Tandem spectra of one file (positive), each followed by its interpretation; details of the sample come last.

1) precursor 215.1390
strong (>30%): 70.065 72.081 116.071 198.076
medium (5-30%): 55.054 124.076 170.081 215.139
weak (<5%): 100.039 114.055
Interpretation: C10H19N2O3+; most likely C10H18N2O3 as [M+H]+. No structure assigned. Class: Carboxylic acids and derivatives. (p = 0.73). Eluted at 1.5 min.
Peak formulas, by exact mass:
- 215.139: precursor
- 170.081: C8H12NO3+
- 124.076: C7H10NO+
- 116.071: C5H10NO2+
- 114.055: C5H8NO2+
- 72.081: C4H10N+
- 70.065: C4H8N+
- 55.054: C4H7+
Candidates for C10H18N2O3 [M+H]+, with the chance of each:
- Valylproline, CC(C)C(N)C(=O)N1CCCC1C(=O)O 0.26
- other 0.74

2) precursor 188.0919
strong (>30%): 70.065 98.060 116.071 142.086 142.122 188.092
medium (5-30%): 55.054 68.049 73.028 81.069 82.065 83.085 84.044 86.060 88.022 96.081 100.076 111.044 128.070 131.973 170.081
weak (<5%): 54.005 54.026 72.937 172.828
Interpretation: Ion formula C8H14NO4+; adduct and structure open. Class: Carboxylic acids and derivatives. (p = 1.00). Eluted at 1.5 min.
Peak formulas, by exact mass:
- 188.092: precursor
- 170.081: C8H12NO3+
- 142.086: C7H12NO2+
- 128.070: C6H10NO2+
- 116.071: C5H10NO2+
- 111.044: C6H7O2+
- 100.076: C5H10NO+
- 98.060: C5H8NO+
- 96.081: C6H10N+
- 86.060: C4H8NO+
- 84.044: C4H6NO+
- 83.085: C6H11+
- 82.065: C5H8N+
- 81.069: C6H9+
- 73.028: C3H5O2+
- 70.065: C4H8N+
- 68.049: C4H6N+
- 55.054: C4H7+

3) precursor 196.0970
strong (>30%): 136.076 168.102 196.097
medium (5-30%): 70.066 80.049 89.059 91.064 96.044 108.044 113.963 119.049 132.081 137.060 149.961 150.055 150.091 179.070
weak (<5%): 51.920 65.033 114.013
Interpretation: C10H14NO3+; most likely C10H13NO3 as [M+H]+. No structure assigned. Class: Carboxylic acids and derivatives. (p = 0.91). Eluted at 1.5 min.
Peak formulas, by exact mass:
- 196.097: precursor
- 179.070: C10H11O3+
- 168.102: C9H14NO2+
- 150.091: C9H12NO+
- 150.055: C8H8NO2+
- 137.060: C8H9O2+
- 136.076: C8H10NO+
- 132.081: C9H10N+
- 119.049: C8H7O+
- 108.044: C6H6NO+
- 96.044: C5H6NO+
- 89.059: C4H9O2+
- 80.049: C5H6N+
- 70.066: C4H8N+
Candidates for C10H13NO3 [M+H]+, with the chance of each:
- Tyrosine methyl ester, COC(=O)C(N)Cc1ccc(O)cc1 0.42
- other 0.58

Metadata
Organism or sample type: Mus musculus
Mass spectrometer: Q Exactive
Study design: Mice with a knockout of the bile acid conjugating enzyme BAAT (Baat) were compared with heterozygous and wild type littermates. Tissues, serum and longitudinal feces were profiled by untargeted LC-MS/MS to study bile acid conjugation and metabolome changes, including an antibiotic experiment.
Genotype: heterozygous Baat knockout
Material: feces
Extract: 70% methanol
Data set: BAAT knockout mouse metabolome
Keywords: Mouse, bile acid, BAAT
